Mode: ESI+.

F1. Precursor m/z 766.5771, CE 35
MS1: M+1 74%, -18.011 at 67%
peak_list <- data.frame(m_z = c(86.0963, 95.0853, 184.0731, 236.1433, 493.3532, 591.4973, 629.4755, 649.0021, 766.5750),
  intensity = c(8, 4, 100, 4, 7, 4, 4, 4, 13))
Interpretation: Level 3: PC O-36:5 | C44H80NO7P | [M+H]+. RT = 415 s.
Peak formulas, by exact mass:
766.5750: C44H81NO7P+ precursor
236.1433: C17H18N+
184.0731: C5H15NO4P+
95.0853: C7H11+
86.0963: C5H12N+

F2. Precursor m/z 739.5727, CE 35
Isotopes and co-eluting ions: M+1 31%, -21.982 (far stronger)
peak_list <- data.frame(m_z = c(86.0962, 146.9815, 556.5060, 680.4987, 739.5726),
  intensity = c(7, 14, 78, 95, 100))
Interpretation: Likely formula C40H81N2O6P ([M+Na]+, ion C40H81N2NaO6P+). Class: Sphingolipids. (p = 0.98). RT = 416 s.
Peak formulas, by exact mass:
739.5726: C40H81N2NaO6P+ precursor
680.4987: C37H72NNaO6P+ loss of C3H9N
146.9815: C2H5NaO4P+
86.0962: C5H12N+

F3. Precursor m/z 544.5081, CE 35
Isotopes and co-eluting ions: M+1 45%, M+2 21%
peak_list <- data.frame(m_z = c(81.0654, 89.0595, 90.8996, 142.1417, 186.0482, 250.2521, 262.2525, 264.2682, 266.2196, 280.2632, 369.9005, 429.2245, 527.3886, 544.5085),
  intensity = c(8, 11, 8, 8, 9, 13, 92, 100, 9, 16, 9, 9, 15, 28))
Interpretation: Tentative composition C36H66NO2+. (p = 0.89). RT = 425 s.
Peak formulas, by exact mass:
544.5085: C36H66NO2+ precursor
280.2632: C18H34NO+
264.2682: C18H34N+
262.2525: C18H32N+
250.2521: C17H32N+

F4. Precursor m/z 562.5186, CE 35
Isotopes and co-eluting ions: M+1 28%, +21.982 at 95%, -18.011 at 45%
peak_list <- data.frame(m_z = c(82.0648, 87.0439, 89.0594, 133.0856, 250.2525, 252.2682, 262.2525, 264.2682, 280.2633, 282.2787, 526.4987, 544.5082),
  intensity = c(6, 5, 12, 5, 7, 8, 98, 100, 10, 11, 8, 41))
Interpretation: ceramide; Cer 36:3;O2; C36H67NO3; [M+H]+. Only the total of carbons and double bonds is known. RT = 426 s.
Peak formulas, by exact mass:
544.5082: C36H66NO2+ loss of H2O
526.4987: C36H64NO+ loss of 2 H2O
282.2787: C18H36NO+
280.2633: C18H34NO+
264.2682: C18H34N+
262.2525: C18H32N+
252.2682: C17H34N+
250.2525: C17H32N+
87.0439: C4H7O2+
82.0648: C5H8N+

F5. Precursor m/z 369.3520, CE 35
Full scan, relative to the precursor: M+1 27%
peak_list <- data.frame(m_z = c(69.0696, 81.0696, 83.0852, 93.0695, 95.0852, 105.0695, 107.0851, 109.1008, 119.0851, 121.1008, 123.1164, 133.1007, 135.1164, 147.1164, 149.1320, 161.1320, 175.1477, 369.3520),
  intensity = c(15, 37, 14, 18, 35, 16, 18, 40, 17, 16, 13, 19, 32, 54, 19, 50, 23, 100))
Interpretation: Ion formula C27H45+; adduct and structure open. Class: Steroids and steroid derivatives. (p = 1.00). RT = 427 s.
Peak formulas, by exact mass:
369.3520: C27H45+ precursor
175.1477: C13H19+ loss of C14H26
161.1320: C12H17+
149.1320: C11H17+
147.1164: C11H15+
135.1164: C10H15+
133.1007: C10H13+
123.1164: C9H15+
121.1008: C9H13+
119.0851: C9H11+
109.1008: C8H13+
107.0851: C8H11+
105.0695: C8H9+
95.0852: C7H11+
93.0695: C7H9+
83.0852: C6H11+
81.0696: C6H9+
69.0696: C5H9+

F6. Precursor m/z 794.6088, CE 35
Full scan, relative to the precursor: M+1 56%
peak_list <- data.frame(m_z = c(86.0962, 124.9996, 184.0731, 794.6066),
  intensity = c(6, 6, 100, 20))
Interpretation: Level 3: PC O-38:5 | C46H84NO7P | [M+H]+. Only the total of carbons and double bonds is known. RT = 427 s.
Peak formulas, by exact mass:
794.6066: C46H85NO7P+ precursor
184.0731: C5H15NO4P+
124.9996: C2H6O4P+
86.0962: C5H12N+

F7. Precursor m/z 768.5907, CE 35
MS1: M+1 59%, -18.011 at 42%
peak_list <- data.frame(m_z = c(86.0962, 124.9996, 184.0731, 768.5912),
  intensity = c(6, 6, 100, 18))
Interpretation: ether phosphatidylcholine; PC O-36:4; C44H82NO7P; [M+H]+. Only the total of carbons and double bonds is known. RT = 428 s.
Peak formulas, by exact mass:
768.5912: C44H83NO7P+ precursor
184.0731: C5H15NO4P+
124.9996: C2H6O4P+
86.0962: C5H12N+

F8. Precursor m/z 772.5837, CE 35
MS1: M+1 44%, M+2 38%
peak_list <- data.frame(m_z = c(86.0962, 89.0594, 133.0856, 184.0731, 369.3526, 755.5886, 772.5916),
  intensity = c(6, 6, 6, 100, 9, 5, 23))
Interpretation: Ion formula C43H83NO8P+; adduct and structure open. (p = 0.97). RT = 429 s.
Peak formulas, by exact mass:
772.5916: C43H83NO8P+ precursor
184.0731: C5H15NO4P+
86.0962: C5H12N+

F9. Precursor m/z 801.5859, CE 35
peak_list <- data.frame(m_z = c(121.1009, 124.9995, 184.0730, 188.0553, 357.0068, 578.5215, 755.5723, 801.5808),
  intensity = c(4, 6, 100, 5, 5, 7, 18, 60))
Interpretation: Unknown. RT = 429 s

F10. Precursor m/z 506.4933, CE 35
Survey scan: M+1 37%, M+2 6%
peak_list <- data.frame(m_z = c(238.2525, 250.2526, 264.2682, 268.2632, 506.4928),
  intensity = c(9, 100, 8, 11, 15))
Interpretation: Ion formula C33H64NO2+; adduct and structure open. (p = 1.00). RT = 434 s.
Peak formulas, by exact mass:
506.4928: C33H64NO2+ precursor
268.2632: C17H34NO+
264.2682: C18H34N+
250.2526: C17H32N+
238.2525: C16H32N+

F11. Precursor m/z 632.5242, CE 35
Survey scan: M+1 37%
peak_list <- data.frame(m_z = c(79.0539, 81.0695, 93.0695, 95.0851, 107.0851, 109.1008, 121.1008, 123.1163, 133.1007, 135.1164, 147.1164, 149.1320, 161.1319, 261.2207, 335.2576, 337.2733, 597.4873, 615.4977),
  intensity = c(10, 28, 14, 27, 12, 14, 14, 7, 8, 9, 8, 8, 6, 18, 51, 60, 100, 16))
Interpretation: Fragments are those of a diacylglycerol. Mass fits DG 18:2_18:3, C39H66O5, as [M+NH4]+. Double-bond positions are not determined. RT = 435 s.
Peak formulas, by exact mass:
615.4977: C39H67O5+ loss of NH3
597.4873: C39H65O4+ loss of H2O + NH3
337.2733: C21H37O3+
335.2576: C21H35O3+
261.2207: C18H29O+
161.1319: C12H17+
149.1320: C11H17+
147.1164: C11H15+
135.1164: C10H15+
133.1007: C10H13+
123.1163: C9H15+
121.1008: C9H13+
109.1008: C8H13+
107.0851: C8H11+
95.0851: C7H11+
93.0695: C7H9+
81.0695: C6H9+
79.0539: C6H7+

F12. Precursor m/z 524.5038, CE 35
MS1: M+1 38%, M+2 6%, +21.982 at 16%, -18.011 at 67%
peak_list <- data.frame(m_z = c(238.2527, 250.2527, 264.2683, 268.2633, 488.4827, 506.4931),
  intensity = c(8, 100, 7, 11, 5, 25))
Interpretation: Likely formula C33H65NO3 ([M+H]+, ion C33H66NO3+). (p = 1.00). RT = 436 s.
Peak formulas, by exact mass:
506.4931: C33H64NO2+ loss of H2O
488.4827: C33H62NO+ loss of 2 H2O
268.2633: C17H34NO+
264.2683: C18H34N+
250.2527: C17H32N+
238.2527: C16H32N+

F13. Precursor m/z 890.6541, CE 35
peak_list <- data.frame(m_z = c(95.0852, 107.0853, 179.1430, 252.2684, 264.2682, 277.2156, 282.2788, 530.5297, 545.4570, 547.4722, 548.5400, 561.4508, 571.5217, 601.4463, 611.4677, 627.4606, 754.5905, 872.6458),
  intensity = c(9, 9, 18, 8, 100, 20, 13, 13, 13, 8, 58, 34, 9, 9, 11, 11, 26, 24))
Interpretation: Likely formula C48H91NO13 ([M+H]+, ion C48H92NO13+). (p = 0.93). RT = 444 s.
Peak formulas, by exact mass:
872.6458: C48H90NO12+ loss of H2O
754.5905: C44H82O9+•
548.5400: C36H70NO2+
547.4722: C35H63O4+
530.5297: C36H68NO+
282.2788: C18H36NO+
277.2156: C18H29O2+
264.2682: C18H34N+
252.2684: C17H34N+
179.1430: C12H19O+
107.0853: C8H11+
95.0852: C7H11+

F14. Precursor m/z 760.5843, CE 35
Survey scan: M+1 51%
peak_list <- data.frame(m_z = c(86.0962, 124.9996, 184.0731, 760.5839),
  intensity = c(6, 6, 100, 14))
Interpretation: Likely formula C42H82NO8P ([M+H]+, ion C42H83NO8P+). (p = 0.94). RT = 445 s.
Peak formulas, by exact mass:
760.5839: C42H83NO8P+ precursor
184.0731: C5H15NO4P+
124.9996: C2H6O4P+
86.0962: C5H12N+

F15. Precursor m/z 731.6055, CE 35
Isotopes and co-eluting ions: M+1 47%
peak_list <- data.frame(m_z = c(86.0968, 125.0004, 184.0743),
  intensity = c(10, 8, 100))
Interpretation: Lipid: SM 36:1;O2 (C41H83N2O6P, [M+H]+). Sum composition; the individual chains are not resolved. RT = 446 s.
Peak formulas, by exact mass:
184.0743: C12H10NO+
125.0004: C2H6O4P+
86.0968: C5H12N+

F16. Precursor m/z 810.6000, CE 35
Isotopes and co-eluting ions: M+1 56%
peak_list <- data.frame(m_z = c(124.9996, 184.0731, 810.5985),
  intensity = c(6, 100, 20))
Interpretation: Likely formula C46H84NO8P ([M+H]+, ion C46H85NO8P+). Class: Glycerophospholipids. (p = 0.95). RT = 447 s.
Peak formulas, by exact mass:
810.5985: C46H85NO8P+ precursor
184.0731: C5H15NO4P+
124.9996: C2H6O4P+

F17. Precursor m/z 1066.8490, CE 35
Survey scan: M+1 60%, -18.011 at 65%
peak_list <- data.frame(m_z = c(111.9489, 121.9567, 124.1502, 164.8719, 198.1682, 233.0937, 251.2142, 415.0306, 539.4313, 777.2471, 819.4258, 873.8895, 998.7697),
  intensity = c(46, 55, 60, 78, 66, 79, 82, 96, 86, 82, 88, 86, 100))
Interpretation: Unknown. RT = 452 s

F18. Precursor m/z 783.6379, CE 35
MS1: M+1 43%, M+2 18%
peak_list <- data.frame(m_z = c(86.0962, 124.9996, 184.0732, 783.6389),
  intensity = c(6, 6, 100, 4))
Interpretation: Likely formula C45H87N2O6P ([M+H]+, ion C45H88N2O6P+). (p = 0.97). RT = 453 s.
Peak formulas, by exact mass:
783.6389: C45H88N2O6P+ precursor
184.0732: C5H15NO4P+
124.9996: C2H6O4P+
86.0962: C5H12N+

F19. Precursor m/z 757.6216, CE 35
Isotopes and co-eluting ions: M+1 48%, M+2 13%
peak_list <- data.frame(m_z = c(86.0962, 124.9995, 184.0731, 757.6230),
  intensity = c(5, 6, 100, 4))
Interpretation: Lipid SM 38:2;O2 (C43H85N2O6P, [M+H]+); chains and positions are not fixed. (p = 0.96). RT = 453 s.
Peak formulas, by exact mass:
757.6230: C43H86N2O6P+ precursor
184.0731: C5H15NO4P+
124.9995: C2H6O4P+
86.0962: C5H12N+

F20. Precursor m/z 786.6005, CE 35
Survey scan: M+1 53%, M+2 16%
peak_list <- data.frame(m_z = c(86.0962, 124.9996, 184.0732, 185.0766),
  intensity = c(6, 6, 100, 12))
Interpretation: Ion formula C44H85NO8P+; adduct and structure open. (p = 1.00). RT = 458 s.
Peak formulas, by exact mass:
184.0732: C5H15NO4P+
124.9996: C2H6O4P+
86.0962: C5H12N+

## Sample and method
Source: Homo sapiens
Instrument: Obitrap ID-X Tribrid
Study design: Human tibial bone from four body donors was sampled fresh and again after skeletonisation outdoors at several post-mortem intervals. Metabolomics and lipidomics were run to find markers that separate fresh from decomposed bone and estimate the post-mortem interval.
Run details: material: tibial bone; time: 2-10 days (fresh, pre-placement); method: reversed-phase C18, positive ESI, lipidomics; clinical group: deceased body donor; decomposition stage: Fresh
Title: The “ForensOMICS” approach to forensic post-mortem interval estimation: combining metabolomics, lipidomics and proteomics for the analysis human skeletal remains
